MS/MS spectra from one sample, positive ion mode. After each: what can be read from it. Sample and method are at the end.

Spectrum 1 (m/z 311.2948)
83.0847, 6 C6H11+; 97.1006, 10 C7H13+; 109.1033, 4; 111.1172, 4 C8H15+; 121.1009, 7 C9H13+; 125.0957, 6 C8H13O+; 135.1165, 9 C10H15+; 149.1325, 4 C11H17+; 163.1482, 6 C12H19+; 247.2429, 41 C18H31+
248.2444, 7; 265.2535, 50 C18H33O+; 266.2556, 9; 311.2940, 100 C20H39O2+ precursor
-> Ion C20H39O2+, likely [M+H]+ of C20H38O2; structure open. RT = 10.3 min

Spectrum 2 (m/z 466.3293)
142.0272, 2; 155.0089, 4; 294.3160, 33 C20H40N+; 295.3187, 6; 312.3276, 8; 313.3302, 2; 392.2924, 3 C20H43NO4P+; 448.3175, 5 C23H47NO5P+; 466.3289, 100
-> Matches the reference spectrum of LPE O-18:1: C23H48NO6P, ion [M+H]+. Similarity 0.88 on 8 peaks. RT = 8.6 min

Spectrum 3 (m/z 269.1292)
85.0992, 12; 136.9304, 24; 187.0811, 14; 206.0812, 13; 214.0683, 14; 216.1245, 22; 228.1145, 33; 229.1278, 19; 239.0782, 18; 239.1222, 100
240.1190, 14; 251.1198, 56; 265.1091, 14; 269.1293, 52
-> Unassigned. RT = 8.6 min

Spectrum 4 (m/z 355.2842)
81.0694, 13 C6H9+; 95.0853, 16 C7H11+; 109.1009, 11 C8H13+; 121.1005, 8 C9H13+; 123.1167, 12 C9H15+; 163.1488, 9 C12H19+; 179.1804, 9; 245.2259, 46 C18H29+; 246.2298, 7; 263.2373, 100 C18H31O+
264.2402, 17; 337.2725, 42 C21H37O3+; 338.2751, 12; 355.2831, 16 C21H39O4+ precursor
-> Lipid MG 18:2 (C21H38O4, [M+H]+), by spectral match. RT = 9.0 min

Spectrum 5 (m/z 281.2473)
83.0853, 47 C6H11+; 95.0849, 19 C7H11+; 97.1000, 56; 111.1171, 42 C8H15+; 125.1305, 26; 133.1018, 19 C10H13+; 135.1171, 19 C10H15+; 139.1489, 21 C10H19+; 179.1454, 27; 189.1634, 19
245.2261, 59 C18H29+; 263.2372, 100 C18H31O+; 264.2375, 21; 281.2452, 30 C18H33O2+ precursor
-> The ion is C18H33O2+. RT = 9.8 min

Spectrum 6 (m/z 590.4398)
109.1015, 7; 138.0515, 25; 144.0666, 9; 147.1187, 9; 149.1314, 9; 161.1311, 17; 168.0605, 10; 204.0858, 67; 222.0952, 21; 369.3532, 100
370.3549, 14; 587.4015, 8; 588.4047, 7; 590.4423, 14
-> No confident match or formula. RT = 10.7 min

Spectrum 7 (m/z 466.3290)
155.0120, 9; 198.0542, 2; 294.3149, 58 C20H40N+; 295.3193, 11; 312.3255, 15 C20H42NO+; 313.3351, 4; 392.2948, 6; 425.3008, 5 C21H46O6P+; 448.3205, 4 C23H47NO5P+; 450.3259, 4
466.3292, 100 C23H49NO6P+ precursor
-> Ion C23H49NO6P+, likely [M+H]+ of C23H48NO6P; structure open. RT = 8.6 min.
Possible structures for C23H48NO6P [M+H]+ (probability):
9% CCCCCCCCC=CCCCCCCCCNCCOP(=O)(O)OCC(O)CO (in silico)
91% not listed

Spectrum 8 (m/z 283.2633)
85.0996, 15; 97.1009, 15 C7H13+; 125.0956, 16 C8H13O+; 129.0912, 14 C7H13O2+; 135.1166, 15 C10H15+; 139.1131, 20; 149.1321, 19 C11H17+; 163.1475, 15; 167.1446, 18; 181.1584, 14 C12H21O+
247.2431, 49 C18H31+; 265.2522, 100 C18H33O+; 266.2543, 15; 283.2625, 37 C18H35O2+ precursor
-> The ion is C18H35O2+. RT = 8.4 min

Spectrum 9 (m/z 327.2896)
81.0700, 21 C6H9+; 83.0850, 40 C6H11+; 95.0854, 24 C7H11+; 97.1014, 50 C7H13+; 109.1012, 18 C8H13+; 111.1173, 24 C8H15+; 121.1015, 18 C9H13+; 125.1314, 21; 133.1004, 18 C10H13+; 149.1308, 22
245.2275, 51; 263.2380, 100 C18H31O+; 281.2475, 97 C18H33O2+; 327.2900, 35 C20H39O3+ precursor
-> The ion is C20H39O3+. RT = 9.6 min

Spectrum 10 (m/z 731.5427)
206.1273, 4; 243.1426, 8; 337.2049, 9; 374.2563, 31; 374.7622, 21; 375.2632, 4; 377.2658, 100 C21H38NaO4+; 378.2666, 18; 551.3944, 11 C32H55O7+; 551.8956, 10
552.8958, 4
-> The ion is C42H76NaO8+. RT = 9.2 min

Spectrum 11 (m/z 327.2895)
81.0691, 19 C6H9+; 83.0852, 42 C6H11+; 95.0851, 27 C7H11+; 97.1006, 52 C7H13+; 109.1007, 25 C8H13+; 111.1169, 30 C8H15+; 149.1310, 25; 193.1590, 19; 245.2269, 47 C18H29+; 263.2362, 88 C18H31O+
264.2417, 21; 281.2469, 100 C18H33O2+; 282.2486, 25; 327.2893, 30 C20H39O3+ precursor
-> Level 3: related to FA 18:2 ethyl ester, with +H2O (+18.0106 Da). (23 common, 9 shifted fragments) Ion formula C20H39O3+. Suggests water added: a hydrated form, or a less dehydrated ion of the same compound. The formula is firmer than the structure. RT = 9.6 min

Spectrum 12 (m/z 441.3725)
149.1330, 9 C11H17+; 163.1486, 12 C12H19+; 175.1477, 8 C13H19+; 189.1641, 8 C14H21+; 203.1800, 16 C15H23+; 215.1798, 10 C16H23+; 219.1747, 9 C15H23O+; 221.1897, 15 C15H25O+; 229.1952, 8 C17H25+; 233.1903, 11 C16H25O+
247.2058, 11 C17H27O+; 423.3618, 47 C30H47O+; 424.3644, 15; 441.3716, 100 C30H49O2+ precursor
-> The ion is C30H49O2+. RT = 8.5 min

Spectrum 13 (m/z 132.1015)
86.0967, 53 C5H12N+; 101.0158, 10; 109.0177, 11; 111.0177, 6; 115.9675, 9; 117.0960, 5; 124.9620, 6; 132.1010, 100 C6H14NO2+ precursor
-> Ion C6H14NO2+, likely [M+H]+ of C6H13NO2; structure open. RT = 10.2 min.
Possible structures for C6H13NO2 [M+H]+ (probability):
8% Leucine, CC(C)CC(N)C(=O)O
5% Isoleucine, CCC(C)C(N)C(=O)O
87% not listed

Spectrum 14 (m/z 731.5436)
131.0027, 5; 197.1211, 6; 243.1446, 4; 337.2039, 19; 374.2577, 74; 374.7596, 37; 375.2625, 11; 377.2661, 100 C21H38NaO4+; 378.2683, 19; 551.3962, 32 C32H55O7+
551.9002, 28; 552.4000, 15; 552.8981, 4
-> The ion is C42H76NaO8+. RT = 9.1 min

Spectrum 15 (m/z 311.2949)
83.0858, 6 C6H11+; 93.0693, 7 C7H9+; 97.1016, 12 C7H13+; 107.0856, 5 C8H11+; 109.1012, 5 C8H13+; 121.0977, 9; 135.1169, 12 C10H15+; 151.1477, 5 C11H19+; 227.2007, 4 C14H27O2+; 247.2430, 32 C18H31+
248.2461, 6; 265.2537, 61 C18H33O+; 266.2561, 11; 311.2941, 100 C20H39O2+ precursor
-> Ion C20H39O2+, likely [M+H]+ of C20H38O2; structure open. Likely class: Fatty Acyls. RT = 10.3 min

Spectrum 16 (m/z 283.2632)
83.0844, 32; 85.1004, 24 C6H13+; 97.1003, 24 C7H13+; 135.1162, 33 C10H15+; 149.1327, 36 C11H17+; 153.1296, 27; 163.1495, 21; 167.1428, 26 C11H19O+; 185.1536, 19 C11H21O2+; 227.2033, 19
247.2407, 76; 265.2519, 100 C18H33O+; 266.2523, 22; 283.2641, 41 C18H35O2+ precursor
-> The ion is C18H35O2+. RT = 8.4 min

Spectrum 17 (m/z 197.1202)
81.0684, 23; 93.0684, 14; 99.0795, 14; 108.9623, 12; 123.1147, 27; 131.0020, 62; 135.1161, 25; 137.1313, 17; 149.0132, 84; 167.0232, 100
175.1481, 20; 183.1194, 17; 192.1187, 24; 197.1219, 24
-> Unassigned. RT = 9.0 min

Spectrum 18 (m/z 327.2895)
81.0693, 22 C6H9+; 83.0853, 32 C6H11+; 95.0830, 29; 97.1010, 56 C7H13+; 111.1162, 24 C8H15+; 121.1012, 35 C9H13+; 135.1181, 24; 149.1333, 22 C11H17+; 165.1277, 21 C11H17O+; 245.2264, 53 C18H29+
263.2380, 100 C18H31O+; 281.2465, 93 C18H33O2+; 282.2475, 22; 327.2880, 37 C20H39O3+ precursor
-> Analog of FA 18:2 ethyl ester; mass difference +18.0106, +H2O. 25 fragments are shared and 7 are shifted. That gives C20H39O3+. Treat the relationship as a lead only. RT = 9.5 min

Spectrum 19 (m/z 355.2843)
81.0690, 19 C6H9+; 95.0845, 19; 109.1013, 11 C8H13+; 121.1001, 11; 123.1175, 12 C9H15+; 137.1324, 11 C10H17+; 161.1324, 10 C12H17+; 165.1642, 10 C12H21+; 245.2267, 46 C18H29+; 263.2378, 100 C18H31O+
264.2411, 17; 337.2744, 48 C21H37O3+; 338.2772, 12; 355.2834, 14 C21H39O4+ precursor
-> MG 18:2, C21H38O4, [M+H]+ (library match). Double-bond position and branching are not determined. RT = 9.0 min

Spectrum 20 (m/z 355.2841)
81.0693, 11 C6H9+; 95.0846, 12 C7H11+; 109.1004, 8 C8H13+; 123.1152, 7; 137.1313, 7; 163.1487, 5 C12H19+; 165.1631, 6 C12H21+; 245.2258, 45 C18H29+; 246.2300, 7; 263.2368, 100 C18H31O+
264.2407, 19; 337.2747, 41 C21H37O3+; 338.2779, 9; 355.2809, 26 C21H39O4+ precursor
-> [M+H]+ of MG 18:2, C21H38O4; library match, given at the level the spectrum supports. RT = 9.0 min

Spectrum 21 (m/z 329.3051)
81.0685, 7; 83.0835, 7; 97.0655, 7 C6H9O+; 97.0987, 6; 121.1018, 13 C9H13+; 123.1160, 5 C9H15+; 135.1169, 5 C10H15+; 150.1390, 6; 177.1665, 5; 247.2425, 18 C18H31+
265.2531, 47 C18H33O+; 266.2571, 5; 311.2930, 100 C20H39O2+; 312.2972, 19
-> Ion C20H41O3+, likely [M+H]+ of C20H40O3; structure open. RT = 10.4 min.
Possible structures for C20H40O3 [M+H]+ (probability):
9% ethyl 12-hydroxyoctadecanoate, CCCCCCC(O)CCCCCCCCCCC(=O)OCC
7% ethyl 10-hydroxyoctadecanoate, CCCCCCCCC(O)CCCCCCCCC(=O)OCC
6% ethyl 9-hydroxyoctadecanoate, CCCCCCCCCC(O)CCCCCCCC(=O)OCC
78% not listed

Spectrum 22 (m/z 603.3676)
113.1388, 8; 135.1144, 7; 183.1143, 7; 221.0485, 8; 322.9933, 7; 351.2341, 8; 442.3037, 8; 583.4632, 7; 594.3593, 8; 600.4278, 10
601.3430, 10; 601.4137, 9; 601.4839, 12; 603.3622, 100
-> Unknown. RT = 11.0 min

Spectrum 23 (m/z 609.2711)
475.2120, 4; 476.2248, 7; 477.2240, 5 C27H31N3O5+•; 503.2471, 4 C34H33NO3+•; 521.2531, 4 C32H33N4O3+; 531.2371, 6 C33H31N4O3+; 535.2410, 4; 550.2548, 8 C33H34N4O4+•; 552.2674, 4; 559.2382, 4
577.2437, 5 C34H33N4O5+; 591.2620, 5 C35H35N4O5+; 592.2525, 3; 609.2687, 100 C35H37N4O6+ precursor
-> The ion is C35H37N4O6+. RT = 9.6 min

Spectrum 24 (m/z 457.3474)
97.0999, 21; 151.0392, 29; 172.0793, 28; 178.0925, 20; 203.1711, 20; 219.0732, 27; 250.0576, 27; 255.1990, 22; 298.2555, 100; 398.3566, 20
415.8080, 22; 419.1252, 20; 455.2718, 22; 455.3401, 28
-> No annotation. RT = 11.1 min

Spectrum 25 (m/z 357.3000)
81.0707, 11 C6H9+; 83.0853, 8 C6H11+; 95.0848, 14 C7H11+; 121.1017, 30 C9H13+; 135.1152, 18; 149.1329, 13 C11H17+; 151.1465, 9; 247.2419, 33 C18H31+; 248.2448, 10; 265.2529, 100 C18H33O+
266.2557, 14; 339.2898, 53 C21H39O3+; 340.2913, 15; 357.3007, 20 C21H41O4+ precursor
-> [M+H]+ of C21H40O4. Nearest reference: MG 18:1; the fit is partial. RT = 9.7 min

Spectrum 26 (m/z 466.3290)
142.0271, 2 C2H9NO4P+; 155.0110, 4 C3H8O5P+; 198.0529, 1 C5H13NO5P+; 294.3158, 27 C20H40N+; 295.3187, 5; 312.3257, 8 C20H42NO+; 313.3309, 2; 392.2958, 2; 423.2881, 2 C21H44O6P+; 425.2976, 1
448.3143, 4; 466.3293, 100 C23H49NO6P+ precursor
-> Ion C23H49NO6P+, likely [M+H]+ of C23H48NO6P; structure open. RT = 8.6 min.
Possible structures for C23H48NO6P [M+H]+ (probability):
9% CCCCCCCCC=CCCCCCCCCNCCOP(=O)(O)OCC(O)CO (in silico)
91% not listed

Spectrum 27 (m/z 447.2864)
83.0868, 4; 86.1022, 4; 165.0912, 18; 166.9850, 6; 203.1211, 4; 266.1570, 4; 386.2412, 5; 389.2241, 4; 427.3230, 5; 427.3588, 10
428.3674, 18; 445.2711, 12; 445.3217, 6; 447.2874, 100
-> Unassigned. RT = 11.2 min

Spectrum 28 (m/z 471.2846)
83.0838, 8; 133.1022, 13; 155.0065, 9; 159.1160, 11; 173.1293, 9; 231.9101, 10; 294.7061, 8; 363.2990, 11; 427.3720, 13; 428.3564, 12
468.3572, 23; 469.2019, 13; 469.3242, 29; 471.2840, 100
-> Unknown. RT = 10.4 min

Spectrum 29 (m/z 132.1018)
74.9361, 6; 86.0968, 100 C5H12N+; 106.0138, 5; 132.1014, 74 C6H14NO2+ precursor
-> Ion C6H14NO2+, likely [M+H]+ of C6H13NO2; structure open. RT = 10.7 min.
Possible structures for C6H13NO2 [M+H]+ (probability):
30% Isoleucine, CCC(C)C(N)C(=O)O
5% Leucine, CC(C)CC(N)C(=O)O
65% not listed

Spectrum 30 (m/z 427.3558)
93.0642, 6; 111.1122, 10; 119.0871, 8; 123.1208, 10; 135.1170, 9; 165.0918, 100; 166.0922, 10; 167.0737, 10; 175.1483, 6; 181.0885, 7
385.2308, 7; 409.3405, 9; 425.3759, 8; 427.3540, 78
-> Not annotated. RT = 11.2 min

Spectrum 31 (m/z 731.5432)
206.1244, 6; 319.1944, 6; 337.2053, 24; 338.2087, 5; 374.2580, 100; 374.7601, 40; 375.2613, 13; 377.2661, 77 C21H38NaO4+; 378.2698, 15; 551.3965, 44 C32H55O7+
551.8992, 36; 552.3973, 14; 552.8987, 6
-> The ion is C42H76NaO8+. RT = 9.1 min

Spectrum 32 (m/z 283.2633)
85.1013, 12 C6H13+; 111.0798, 13 C7H11O+; 121.1020, 14 C9H13+; 125.0951, 14 C8H13O+; 135.1166, 12 C10H15+; 139.1116, 18 C9H15O+; 149.1325, 16 C11H17+; 153.1277, 14 C10H17O+; 167.1434, 12 C11H19O+; 213.1858, 13 C13H25O2+
247.2423, 48 C18H31+; 265.2525, 100 C18H33O+; 266.2537, 14; 283.2633, 48 C18H35O2+ precursor
-> The ion is C18H35O2+. RT = 8.4 min

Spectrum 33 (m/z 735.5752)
376.2742, 10; 376.7747, 7; 379.2809, 100 C21H40NaO4+; 380.2848, 22; 554.4184, 7; 554.9234, 7
-> The ion is C42H80NaO8+. Likely class: Glycerolipids. RT = 9.7 min

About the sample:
Sample origin: Mus musculus
Mass spectrometer: maXis
Preparation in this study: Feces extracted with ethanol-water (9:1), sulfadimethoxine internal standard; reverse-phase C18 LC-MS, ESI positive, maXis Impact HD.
Treatment: normal chow diet
Antibiotics: none
Strain: FVB
Extract: ethanol-water (9:1)
Method: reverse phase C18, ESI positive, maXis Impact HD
Material: feces
Time: 2-3 months
Dataset: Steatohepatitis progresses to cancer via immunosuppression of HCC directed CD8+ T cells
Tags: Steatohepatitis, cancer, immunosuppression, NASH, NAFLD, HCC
